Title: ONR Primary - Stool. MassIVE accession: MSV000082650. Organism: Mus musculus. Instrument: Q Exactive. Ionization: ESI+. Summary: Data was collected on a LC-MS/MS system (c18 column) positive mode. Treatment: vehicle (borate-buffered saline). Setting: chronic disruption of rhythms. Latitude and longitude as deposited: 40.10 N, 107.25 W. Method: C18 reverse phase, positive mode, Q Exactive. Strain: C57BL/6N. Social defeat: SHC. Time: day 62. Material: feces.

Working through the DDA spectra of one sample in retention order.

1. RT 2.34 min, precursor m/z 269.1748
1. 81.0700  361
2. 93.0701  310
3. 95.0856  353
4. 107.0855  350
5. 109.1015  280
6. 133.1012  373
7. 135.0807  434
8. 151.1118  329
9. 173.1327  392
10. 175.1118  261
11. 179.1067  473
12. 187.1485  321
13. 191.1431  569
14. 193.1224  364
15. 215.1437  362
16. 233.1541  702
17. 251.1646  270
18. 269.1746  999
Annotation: C15H25O4+; most likely C15H24O4 as [M+H]+. No structure assigned.
Peaks:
m/z 81.0700 C6H9+
m/z 93.0701 C7H9+
m/z 95.0856 C7H11+
m/z 107.0855 C8H11+
m/z 109.1015 C8H13+
m/z 133.1012 C10H13+
m/z 135.0807 C9H11O+
m/z 151.1118 C10H15O+
m/z 173.1327 C13H17+ loss of C2H8O4
m/z 175.1118 C12H15O+ loss of C3H10O3
m/z 179.1067 C11H15O2+ loss of C4H10O2
m/z 187.1485 C14H19+ loss of CH6O4
m/z 191.1431 C13H19O+ loss of C2H6O3
m/z 193.1224 C12H17O2+ loss of C3H8O2
m/z 215.1437 C15H19O+ loss of 3 H2O
m/z 233.1541 C15H21O2+ loss of 2 H2O
m/z 251.1646 C15H23O3+ loss of H2O
m/z 269.1746 precursor
Structure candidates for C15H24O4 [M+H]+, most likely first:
0.10 Deoxydihydro-artemisinin, CC1CCC2C(C)C(O)OC3OC4(C)CCC1C32O4
0.03 CC1CCC2C(C)COC3OC4(C)CCC1C32OO4
0.87 other

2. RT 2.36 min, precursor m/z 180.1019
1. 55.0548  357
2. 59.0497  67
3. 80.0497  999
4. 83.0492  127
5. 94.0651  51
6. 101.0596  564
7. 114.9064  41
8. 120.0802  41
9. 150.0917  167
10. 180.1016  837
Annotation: The ion is C10H14NO2+.
Peaks:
m/z 55.0548 C4H7+
m/z 59.0497 C3H7O+
m/z 80.0497 C5H6N+
m/z 83.0492 C5H7O+ loss of C5H7NO
m/z 94.0651 C6H8N+ loss of C4H6O2
m/z 101.0596 C5H9O2+ loss of C5H5N
m/z 120.0802 C8H10N+ loss of C2H4O2
m/z 150.0917 C9H12NO+ loss of CH2O
m/z 180.1016 precursor
Structure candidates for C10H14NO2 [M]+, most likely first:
0.29 carboxybutylpyridinium, O=C(O)CCCC[n+]1ccccc1
0.71 other

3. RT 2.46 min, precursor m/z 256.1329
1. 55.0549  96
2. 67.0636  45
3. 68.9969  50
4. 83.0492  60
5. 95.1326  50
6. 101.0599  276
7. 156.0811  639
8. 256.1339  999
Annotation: C16H18NO2+; most likely C16H18NO2 as [M]+. No structure assigned.
Peaks:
m/z 55.0549 C4H7+
m/z 68.9969 C3HO2+
m/z 83.0492 C5H7O+
m/z 101.0599 C5H9O2+
m/z 156.0811 C11H10N+
m/z 256.1339 precursor
Structure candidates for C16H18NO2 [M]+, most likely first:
0.18 O=C(O)CCCC[n+]1ccc(-c2ccccc2)cc1 (in silico)
0.03 O=C(O)CCCC[n+]1cccc(-c2ccccc2)c1 (in silico)
0.79 other

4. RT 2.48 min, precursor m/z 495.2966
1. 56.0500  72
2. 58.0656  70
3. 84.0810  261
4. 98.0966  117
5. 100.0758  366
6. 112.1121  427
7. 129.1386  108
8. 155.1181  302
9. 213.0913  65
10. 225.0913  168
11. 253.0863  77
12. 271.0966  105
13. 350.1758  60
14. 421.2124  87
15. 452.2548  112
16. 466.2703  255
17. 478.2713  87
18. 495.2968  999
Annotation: C28H39N4O4+; most likely C28H38N4O4 as [M+H]+. No structure assigned.
Peaks:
m/z 56.0500 C3H6N+
m/z 58.0656 C3H8N+
m/z 84.0810 C5H10N+
m/z 98.0966 C6H12N+
m/z 100.0758 C5H10NO+
m/z 112.1121 C7H14N+
m/z 129.1386 C7H17N2+
m/z 155.1181 C8H15N2O+
m/z 213.0913 C14H13O2+
m/z 225.0913 C15H13O2+
m/z 253.0863 C16H13O3+
m/z 271.0966 C16H15O4+
m/z 350.1758 C22H24NO3+
m/z 421.2124 C25H29N2O4+ loss of C3H10N2
m/z 452.2548 C26H34N3O4+ loss of C2H5N
m/z 466.2703 C27H36N3O4+ loss of CH3N
m/z 478.2713 C28H36N3O4+ loss of NH3
m/z 495.2968 precursor
Structure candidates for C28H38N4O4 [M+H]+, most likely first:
0.17 O=C1CC2NCCCNCCCCN(CCCN1)C(=O)CCc1ccc(O)c(c1)Oc1ccc2cc1 (in silico)
0.03 O=C1CC2NCCCNCCCCN(CCCN1)C(=O)C(Cc1ccc(O)cc1)c1cc2ccc1O (in silico)
0.80 other

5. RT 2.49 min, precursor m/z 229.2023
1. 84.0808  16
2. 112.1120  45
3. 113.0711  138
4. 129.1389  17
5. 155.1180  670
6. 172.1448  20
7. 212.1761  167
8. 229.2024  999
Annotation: C11H25N4O+; most likely C11H24N4O as [M+H]+. No structure assigned.
Peaks:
m/z 112.1120 C7H14N+
m/z 113.0711 C5H9N2O+
m/z 155.1180 C8H15N2O+ loss of C3H10N2
m/z 212.1761 C11H22N3O+ loss of NH3
m/z 229.2024 precursor
Structure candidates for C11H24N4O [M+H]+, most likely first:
0.15 NCCCNCCCCN1CCCNC1=O (in silico)
0.03 N-(3-aminopropyl)-N'-(3-isocyanatopropyl)butane-1,4-diamine, NCCCNCCCCNCCCN=C=O
0.82 other

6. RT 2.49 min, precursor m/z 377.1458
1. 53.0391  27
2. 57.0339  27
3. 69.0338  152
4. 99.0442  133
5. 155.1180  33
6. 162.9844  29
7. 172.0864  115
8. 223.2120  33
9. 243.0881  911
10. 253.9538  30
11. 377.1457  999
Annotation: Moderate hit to Riboflavin, Cc1cc2nc3c(O)nc(=O)nc-3n(CC(O)C(O)C(O)CO)c2cc1C; C17H20N4O6 as [M+H]+. The formula is firmer than the structure.
Peaks:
m/z 53.0391 C4H5+
m/z 57.0339 C3H5O+
m/z 69.0338 C4H5O+
m/z 99.0442 C5H7O2+
m/z 172.0864 C10H10N3+
m/z 243.0881 C12H11N4O2+
m/z 377.1457 precursor

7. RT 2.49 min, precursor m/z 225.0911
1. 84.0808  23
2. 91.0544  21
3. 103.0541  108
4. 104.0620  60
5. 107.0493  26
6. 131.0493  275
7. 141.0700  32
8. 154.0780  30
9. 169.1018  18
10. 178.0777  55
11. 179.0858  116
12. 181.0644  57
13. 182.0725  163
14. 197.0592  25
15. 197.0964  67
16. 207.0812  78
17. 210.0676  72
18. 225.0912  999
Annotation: The ion is C15H13O2+.
Peaks:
m/z 91.0544 C7H7+
m/z 103.0541 C8H7+
m/z 104.0620 C8H8+•
m/z 107.0493 C7H7O+
m/z 131.0493 C9H7O+ loss of C6H6O
m/z 141.0700 C11H9+ loss of C4H4O2
m/z 154.0780 C12H10+•
m/z 169.1018 C13H13+ loss of C2O2
m/z 178.0777 C14H10+•
m/z 179.0858 C14H11+ loss of CH2O2
m/z 181.0644 C13H9O+ loss of C2H4O
m/z 182.0725 C13H10O+•
m/z 197.0592 C13H9O2+ loss of C2H4
m/z 197.0964 C14H13O+ loss of CO
m/z 207.0812 C15H11O+ loss of H2O
m/z 210.0676 C14H10O2+•
m/z 225.0912 precursor

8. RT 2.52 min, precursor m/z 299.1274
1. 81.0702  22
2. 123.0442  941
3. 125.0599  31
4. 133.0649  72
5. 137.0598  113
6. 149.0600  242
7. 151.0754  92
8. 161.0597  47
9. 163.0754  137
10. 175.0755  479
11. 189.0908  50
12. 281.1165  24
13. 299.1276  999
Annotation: The ion is C18H19O4+.
Peaks:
m/z 123.0442 C7H7O2+
m/z 133.0649 C9H9O+
m/z 137.0598 C8H9O2+
m/z 149.0600 C9H9O2+
m/z 151.0754 C9H11O2+
m/z 161.0597 C10H9O2+
m/z 163.0754 C10H11O2+
m/z 175.0755 C11H11O2+
m/z 189.0908 C12H13O2+
m/z 299.1276 precursor

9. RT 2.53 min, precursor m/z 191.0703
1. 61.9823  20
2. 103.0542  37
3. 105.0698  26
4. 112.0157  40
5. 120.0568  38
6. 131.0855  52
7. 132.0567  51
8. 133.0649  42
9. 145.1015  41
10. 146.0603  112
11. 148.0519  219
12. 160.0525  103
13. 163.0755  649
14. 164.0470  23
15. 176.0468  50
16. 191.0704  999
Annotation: The ion is C11H11O3+. Class: Cinnamic acids and derivatives.
Peaks:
m/z 103.0542 C8H7+ loss of C3H4O3
m/z 133.0649 C9H9O+ loss of C2H2O2
m/z 148.0519 C9H8O2+•
m/z 160.0525 C10H8O2+•
m/z 163.0755 C10H11O2+ loss of CO
m/z 191.0704 precursor

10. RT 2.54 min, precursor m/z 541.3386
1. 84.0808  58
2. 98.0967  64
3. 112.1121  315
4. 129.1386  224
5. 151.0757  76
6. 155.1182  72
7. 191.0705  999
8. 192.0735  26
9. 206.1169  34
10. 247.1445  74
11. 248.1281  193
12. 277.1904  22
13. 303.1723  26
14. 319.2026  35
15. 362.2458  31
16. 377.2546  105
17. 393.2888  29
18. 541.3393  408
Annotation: C30H45N4O5+; most likely C30H44N4O5 as [M+H]+. No structure assigned.
Peaks:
m/z 84.0808 C5H10N+
m/z 98.0967 C6H12N+
m/z 112.1121 C7H14N+
m/z 129.1386 C7H17N2+
m/z 151.0757 C9H11O2+
m/z 155.1182 C8H15N2O+
m/z 191.0705 C11H11O3+
m/z 247.1445 C14H19N2O2+
m/z 248.1281 C14H18NO3+
m/z 377.2546 C20H33N4O3+
m/z 541.3393 precursor

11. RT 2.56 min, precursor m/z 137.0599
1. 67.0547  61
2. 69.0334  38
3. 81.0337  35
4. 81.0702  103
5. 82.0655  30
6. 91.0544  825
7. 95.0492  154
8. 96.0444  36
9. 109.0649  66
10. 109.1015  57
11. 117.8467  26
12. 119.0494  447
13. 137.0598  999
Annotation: Level 2: Phenylacetic acid | C8H8O2 | [M+H]+ | O=C(O)Cc1ccccc1. Belongs to Benzenoids / Benzene and substituted derivatives.
Peaks:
m/z 81.0702 C6H9+ loss of C2O2
m/z 91.0544 C7H7+ benzyl/tropylium
m/z 95.0492 C6H7O+ loss of C2H2O
m/z 109.0649 C7H9O+ loss of CO
m/z 119.0494 C8H7O+ loss of H2O
m/z 137.0598 precursor

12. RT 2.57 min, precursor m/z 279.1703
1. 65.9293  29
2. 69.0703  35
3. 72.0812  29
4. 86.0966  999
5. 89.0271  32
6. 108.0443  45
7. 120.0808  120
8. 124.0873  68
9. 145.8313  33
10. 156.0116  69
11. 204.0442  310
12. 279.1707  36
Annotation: C15H23N2O3+; most likely C15H22N2O3 as [M+H]+. No structure assigned. Class: Carboxylic acids and derivatives.
Peaks:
m/z 86.0966 C5H12N+
m/z 108.0443 C6H6NO+
m/z 120.0808 C8H10N+
m/z 279.1707 precursor
Structure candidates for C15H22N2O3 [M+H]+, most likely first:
0.16 H-Ile-Phe, CCC(C)C(N)C(=O)NC(Cc1ccccc1)C(=O)O
0.12 H-Leu-Phe-OH, CC(C)CC(N)C(=O)NC(Cc1ccccc1)C(=O)O
0.72 other

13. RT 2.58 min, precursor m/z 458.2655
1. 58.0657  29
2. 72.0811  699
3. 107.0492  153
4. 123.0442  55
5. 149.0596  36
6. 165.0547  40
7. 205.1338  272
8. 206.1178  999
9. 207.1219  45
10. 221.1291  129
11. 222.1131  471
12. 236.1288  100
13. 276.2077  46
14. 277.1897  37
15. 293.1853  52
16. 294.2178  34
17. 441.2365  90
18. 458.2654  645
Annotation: C25H36N3O5+; most likely C25H35N3O5 as [M+H]+. No structure assigned.
Peaks:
m/z 72.0811 C4H10N+
m/z 107.0492 C7H7O+
m/z 123.0442 C7H7O2+
m/z 205.1338 C12H17N2O+
m/z 206.1178 C12H16NO2+
m/z 221.1291 C12H17N2O2+
m/z 222.1131 C12H16NO3+
m/z 236.1288 C13H18NO3+
m/z 276.2077 C16H26N3O+
m/z 293.1853 C16H25N2O3+
m/z 458.2654 precursor
Structure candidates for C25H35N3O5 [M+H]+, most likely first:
0.10 NCCCCN(CCCNC(=O)CCc1ccc(O)cc1)C(=O)CCc1ccc(O)c(O)c1 (in silico)
0.06 NCCCCN(CCCNC(=O)CCc1ccc(O)c(O)c1)C(=O)CCc1ccc(O)cc1 (in silico)
0.84 other

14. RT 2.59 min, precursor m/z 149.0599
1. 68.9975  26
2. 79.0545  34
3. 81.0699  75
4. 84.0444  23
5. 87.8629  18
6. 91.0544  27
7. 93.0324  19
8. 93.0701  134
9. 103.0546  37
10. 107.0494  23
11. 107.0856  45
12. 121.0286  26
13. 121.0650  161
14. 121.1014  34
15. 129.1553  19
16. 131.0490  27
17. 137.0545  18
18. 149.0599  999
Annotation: The ion is C9H9O2+. Possibly formed in the source.
Peaks:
m/z 68.9975 C3HO2+ loss of C6H8
m/z 79.0545 C6H7+ loss of C3H2O2
m/z 91.0544 C7H7+ loss of C2H2O2
m/z 93.0701 C7H9+ loss of C2O2
m/z 103.0546 C8H7+ loss of CH2O2
m/z 107.0494 C7H7O+ loss of C2H2O
m/z 121.0286 C7H5O2+ loss of C2H4
m/z 121.0650 C8H9O+ loss of CO
m/z 131.0490 C9H7O+ loss of H2O
m/z 149.0599 precursor

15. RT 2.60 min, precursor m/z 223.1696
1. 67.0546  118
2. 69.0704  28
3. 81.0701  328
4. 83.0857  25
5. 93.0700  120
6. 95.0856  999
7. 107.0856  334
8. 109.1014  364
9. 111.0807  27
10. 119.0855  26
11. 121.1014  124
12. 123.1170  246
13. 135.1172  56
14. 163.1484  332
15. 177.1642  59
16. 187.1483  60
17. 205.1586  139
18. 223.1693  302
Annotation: The ion is C14H23O2+.
Peaks:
m/z 67.0546 C5H7+
m/z 81.0701 C6H9+
m/z 93.0700 C7H9+
m/z 95.0856 C7H11+
m/z 107.0856 C8H11+
m/z 109.1014 C8H13+
m/z 121.1014 C9H13+
m/z 123.1170 C9H15+
m/z 135.1172 C10H15+ loss of C4H8O2
m/z 163.1484 C12H19+ loss of C2H4O2
m/z 177.1642 C13H21+ loss of CH2O2
m/z 187.1483 C14H19+ loss of 2 H2O
m/z 205.1586 C14H21O+ loss of H2O
m/z 223.1693 precursor

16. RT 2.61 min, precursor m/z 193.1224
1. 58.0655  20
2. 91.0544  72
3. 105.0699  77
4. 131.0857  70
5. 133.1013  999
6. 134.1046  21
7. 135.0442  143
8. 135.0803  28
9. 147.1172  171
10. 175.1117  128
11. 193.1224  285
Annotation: The ion is C12H17O2+.
Peaks:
m/z 91.0544 C7H7+
m/z 105.0699 C8H9+ loss of C4H8O2
m/z 131.0857 C10H11+ loss of C2H6O2
m/z 133.1013 C10H13+ loss of C2H4O2
m/z 135.0442 C8H7O2+ loss of C4H10
m/z 147.1172 C11H15+ loss of CH2O2
m/z 175.1117 C12H15O+ loss of H2O
m/z 193.1224 precursor

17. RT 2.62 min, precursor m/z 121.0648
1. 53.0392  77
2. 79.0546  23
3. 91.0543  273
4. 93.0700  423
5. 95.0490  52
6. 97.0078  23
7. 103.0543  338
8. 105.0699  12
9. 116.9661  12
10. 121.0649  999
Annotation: The ion is C8H9O+.
Peaks:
m/z 53.0392 C4H5+ loss of C4H4O
m/z 79.0546 C6H7+ loss of C2H2O
m/z 91.0543 C7H7+ loss of CH2O
m/z 93.0700 C7H9+ loss of CO
m/z 95.0490 C6H7O+ loss of C2H2
m/z 103.0543 C8H7+ loss of H2O
m/z 121.0649 precursor

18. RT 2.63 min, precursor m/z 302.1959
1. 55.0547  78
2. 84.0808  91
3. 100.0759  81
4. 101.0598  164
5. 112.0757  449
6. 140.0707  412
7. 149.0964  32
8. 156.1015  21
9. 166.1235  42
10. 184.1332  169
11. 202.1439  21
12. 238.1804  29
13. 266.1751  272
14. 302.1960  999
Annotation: C15H28NO5+; most likely C15H27NO5 as [M+H]+. No structure assigned. Class: Fatty Acyls.
Peaks:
m/z 55.0547 C4H7+
m/z 84.0808 C5H10N+
m/z 100.0759 C5H10NO+
m/z 101.0598 C5H9O2+
m/z 112.0757 C6H10NO+
m/z 140.0707 C7H10NO2+
m/z 149.0964 C10H13O+
m/z 156.1015 C8H14NO2+
m/z 166.1235 C10H16NO+
m/z 184.1332 C10H18NO2+
m/z 202.1439 C10H20NO3+
m/z 238.1804 C14H24NO2+ loss of CH2O2 + H2O
m/z 266.1751 C15H24NO3+ loss of 2 H2O
m/z 302.1960 precursor

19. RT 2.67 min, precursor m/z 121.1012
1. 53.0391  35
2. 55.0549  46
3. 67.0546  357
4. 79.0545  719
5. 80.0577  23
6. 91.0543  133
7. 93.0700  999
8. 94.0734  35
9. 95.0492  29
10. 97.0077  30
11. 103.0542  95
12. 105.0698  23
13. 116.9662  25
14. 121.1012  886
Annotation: The ion is C9H13+.
Peaks:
m/z 55.0549 C4H7+ loss of C5H6
m/z 67.0546 C5H7+ loss of C4H6
m/z 79.0545 C6H7+ loss of C3H6
m/z 91.0543 C7H7+ loss of C2H6
m/z 93.0700 C7H9+ loss of C2H4
m/z 121.1012 precursor

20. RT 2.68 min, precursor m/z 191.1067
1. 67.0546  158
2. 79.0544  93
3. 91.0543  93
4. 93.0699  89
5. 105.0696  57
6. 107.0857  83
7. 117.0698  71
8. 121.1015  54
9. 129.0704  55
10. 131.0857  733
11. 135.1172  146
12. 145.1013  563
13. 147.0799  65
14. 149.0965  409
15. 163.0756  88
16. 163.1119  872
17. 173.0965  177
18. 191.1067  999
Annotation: The ion is C12H15O2+.
Peaks:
m/z 67.0546 C5H7+
m/z 79.0544 C6H7+
m/z 91.0543 C7H7+
m/z 93.0699 C7H9+ loss of C5H6O2
m/z 105.0696 C8H9+ loss of C4H6O2
m/z 107.0857 C8H11+ loss of C4H4O2
m/z 117.0698 C9H9+ loss of C3H6O2
m/z 121.1015 C9H13+ loss of C3H2O2
m/z 129.0704 C10H9+ loss of C2H6O2
m/z 131.0857 C10H11+ loss of C2H4O2
m/z 135.1172 C10H15+ loss of C2O2
m/z 145.1013 C11H13+ loss of CH2O2
m/z 147.0799 C10H11O+ loss of C2H4O
m/z 149.0965 C10H13O+ loss of C2H2O
m/z 163.0756 C10H11O2+ loss of C2H4
m/z 163.1119 C11H15O+ loss of CO
m/z 173.0965 C12H13O+ loss of H2O
m/z 191.1067 precursor

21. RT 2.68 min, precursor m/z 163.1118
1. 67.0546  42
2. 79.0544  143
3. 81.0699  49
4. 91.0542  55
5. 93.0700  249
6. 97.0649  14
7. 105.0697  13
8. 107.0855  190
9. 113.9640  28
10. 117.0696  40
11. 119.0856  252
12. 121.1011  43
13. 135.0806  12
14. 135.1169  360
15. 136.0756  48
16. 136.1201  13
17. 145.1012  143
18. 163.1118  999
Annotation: The ion is C11H15O+.
Peaks:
m/z 67.0546 C5H7+ loss of C6H8O
m/z 79.0544 C6H7+ loss of C5H8O
m/z 81.0699 C6H9+ loss of C5H6O
m/z 91.0542 C7H7+ loss of C4H8O
m/z 93.0700 C7H9+ loss of C4H6O
m/z 107.0855 C8H11+ loss of C3H4O
m/z 117.0696 C9H9+ loss of C2H6O
m/z 119.0856 C9H11+ loss of C2H4O
m/z 121.1011 C9H13+ loss of C2H2O
m/z 135.1169 C10H15+ loss of CO
m/z 145.1012 C11H13+ loss of H2O
m/z 163.1118 precursor

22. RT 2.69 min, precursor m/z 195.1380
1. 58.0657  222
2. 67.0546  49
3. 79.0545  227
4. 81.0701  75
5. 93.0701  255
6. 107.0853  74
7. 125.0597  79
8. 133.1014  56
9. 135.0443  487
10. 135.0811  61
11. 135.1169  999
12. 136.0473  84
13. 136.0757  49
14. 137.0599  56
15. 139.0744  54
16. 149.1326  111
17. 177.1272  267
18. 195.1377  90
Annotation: The ion is C12H19O2+.
Peaks:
m/z 67.0546 C5H7+
m/z 79.0545 C6H7+
m/z 81.0701 C6H9+
m/z 93.0701 C7H9+
m/z 107.0853 C8H11+ loss of C4H8O2
m/z 125.0597 C7H9O2+ loss of C5H10
m/z 133.1014 C10H13+ loss of C2H6O2
m/z 135.0811 C9H11O+ loss of C3H8O
m/z 135.1169 C10H15+ loss of C2H4O2
m/z 137.0599 C8H9O2+ loss of C4H10
m/z 149.1326 C11H17+ loss of CH2O2
m/z 177.1272 C12H17O+ loss of H2O
m/z 195.1377 precursor

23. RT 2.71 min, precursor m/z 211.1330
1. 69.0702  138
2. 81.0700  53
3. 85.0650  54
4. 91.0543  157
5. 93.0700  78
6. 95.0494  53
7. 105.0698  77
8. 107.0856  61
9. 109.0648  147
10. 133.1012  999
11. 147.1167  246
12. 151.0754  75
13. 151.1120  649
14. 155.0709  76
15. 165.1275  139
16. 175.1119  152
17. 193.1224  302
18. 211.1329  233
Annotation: Level 2: Jasmonic acid | C12H18O3 | [M+H]+ | CCC=CCC1C(=O)CCC1CC(=O)O. (Lipids and lipid-like molecules / Fatty Acyls).
Peaks:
m/z 69.0702 C5H9+
m/z 81.0700 C6H9+
m/z 85.0650 C5H9O+
m/z 91.0543 C7H7+
m/z 93.0700 C7H9+
m/z 95.0494 C6H7O+
m/z 105.0698 C8H9+
m/z 107.0856 C8H11+
m/z 109.0648 C7H9O+
m/z 133.1012 C10H13+ loss of C2H6O3
m/z 147.1167 C11H15+ loss of CH2O2 + H2O
m/z 151.0754 C9H11O2+ loss of C3H8O
m/z 151.1120 C10H15O+ loss of C2H4O2
m/z 155.0709 C8H11O3+ loss of C4H8
m/z 165.1275 C11H17O+ loss of CH2O2
m/z 175.1119 C12H15O+ loss of 2 H2O
m/z 193.1224 C12H17O2+ loss of H2O
m/z 211.1329 precursor

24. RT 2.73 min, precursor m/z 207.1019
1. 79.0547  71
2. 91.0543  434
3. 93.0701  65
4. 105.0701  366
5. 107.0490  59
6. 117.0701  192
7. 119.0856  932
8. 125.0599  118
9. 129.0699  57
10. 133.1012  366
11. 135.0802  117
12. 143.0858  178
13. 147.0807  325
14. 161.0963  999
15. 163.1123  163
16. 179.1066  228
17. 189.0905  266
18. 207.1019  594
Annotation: The ion is C12H15O3+.
Peaks:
m/z 79.0547 C6H7+
m/z 91.0543 C7H7+
m/z 93.0701 C7H9+
m/z 105.0701 C8H9+
m/z 107.0490 C7H7O+
m/z 117.0701 C9H9+ loss of C3H6O3
m/z 119.0856 C9H11+ loss of C3H4O3
m/z 125.0599 C7H9O2+ loss of C5H6O
m/z 129.0699 C10H9+ loss of C2H6O3
m/z 133.1012 C10H13+ loss of C2H2O3
m/z 135.0802 C9H11O+ loss of C3H4O2
m/z 143.0858 C11H11+ loss of CH2O2 + H2O
m/z 147.0807 C10H11O+ loss of C2H4O2
m/z 161.0963 C11H13O+ loss of CH2O2
m/z 163.1123 C11H15O+ loss of CO2
m/z 179.1066 C11H15O2+ loss of CO
m/z 189.0905 C12H13O2+ loss of H2O
m/z 207.1019 precursor

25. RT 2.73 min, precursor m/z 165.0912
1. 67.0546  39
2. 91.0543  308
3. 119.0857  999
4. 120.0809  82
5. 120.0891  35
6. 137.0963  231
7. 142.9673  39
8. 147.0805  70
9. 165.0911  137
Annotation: The ion is C10H13O2+.
Peaks:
m/z 91.0543 C7H7+ loss of C3H6O2
m/z 119.0857 C9H11+ loss of CH2O2
m/z 137.0963 C9H13O+ loss of CO
m/z 147.0805 C10H11O+ loss of H2O
m/z 165.0911 precursor

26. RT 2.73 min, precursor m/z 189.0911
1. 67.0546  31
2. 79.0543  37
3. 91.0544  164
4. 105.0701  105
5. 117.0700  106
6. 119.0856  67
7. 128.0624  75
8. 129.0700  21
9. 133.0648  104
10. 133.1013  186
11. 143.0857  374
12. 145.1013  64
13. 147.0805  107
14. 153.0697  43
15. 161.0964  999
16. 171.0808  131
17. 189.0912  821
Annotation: The ion is C12H13O2+.
Peaks:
m/z 91.0544 C7H7+ loss of C5H6O2
m/z 105.0701 C8H9+ loss of C4H4O2
m/z 117.0700 C9H9+ loss of C3H4O2
m/z 119.0856 C9H11+ loss of C3H2O2
m/z 133.0648 C9H9O+ loss of C3H4O
m/z 133.1013 C10H13+ loss of C2O2
m/z 143.0857 C11H11+ loss of CH2O2
m/z 145.1013 C11H13+ loss of CO2
m/z 147.0805 C10H11O+ loss of C2H2O
m/z 153.0697 C12H9+ loss of 2 H2O
m/z 161.0964 C11H13O+ loss of CO
m/z 171.0808 C12H11O+ loss of H2O
m/z 189.0912 precursor

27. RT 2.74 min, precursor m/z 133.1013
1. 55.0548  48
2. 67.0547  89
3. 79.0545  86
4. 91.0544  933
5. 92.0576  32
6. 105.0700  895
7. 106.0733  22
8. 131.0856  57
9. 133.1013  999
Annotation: The ion is C10H13+.
Peaks:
m/z 55.0548 C4H7+ loss of C6H6
m/z 67.0547 C5H7+ loss of C5H6
m/z 79.0545 C6H7+ loss of C4H6
m/z 91.0544 C7H7+ loss of C3H6
m/z 105.0700 C8H9+ loss of C2H4
m/z 133.1013 precursor

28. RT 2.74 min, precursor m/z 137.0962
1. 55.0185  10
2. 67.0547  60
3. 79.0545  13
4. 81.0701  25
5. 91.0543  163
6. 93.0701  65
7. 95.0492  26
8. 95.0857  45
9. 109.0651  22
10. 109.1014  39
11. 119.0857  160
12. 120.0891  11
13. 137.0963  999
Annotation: The ion is C9H13O+.
Peaks:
m/z 55.0185 C3H3O+ loss of C6H10
m/z 67.0547 C5H7+ loss of C4H6O
m/z 79.0545 C6H7+ loss of C3H6O
m/z 81.0701 C6H9+ loss of C3H4O
m/z 91.0543 C7H7+ loss of C2H6O
m/z 93.0701 C7H9+ loss of C2H4O
m/z 95.0492 C6H7O+ loss of C3H6
m/z 95.0857 C7H11+ loss of C2H2O
m/z 109.0651 C7H9O+ loss of C2H4
m/z 109.1014 C8H13+ loss of CO
m/z 119.0857 C9H11+ loss of H2O
m/z 137.0963 precursor

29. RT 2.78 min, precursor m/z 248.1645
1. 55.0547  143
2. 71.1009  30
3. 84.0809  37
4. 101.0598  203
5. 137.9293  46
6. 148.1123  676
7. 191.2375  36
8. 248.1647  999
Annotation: The ion is C15H22NO2+.
Peaks:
m/z 55.0547 C4H7+
m/z 84.0809 C5H10N+
m/z 101.0598 C5H9O2+
m/z 148.1123 C10H14N+
m/z 248.1647 precursor
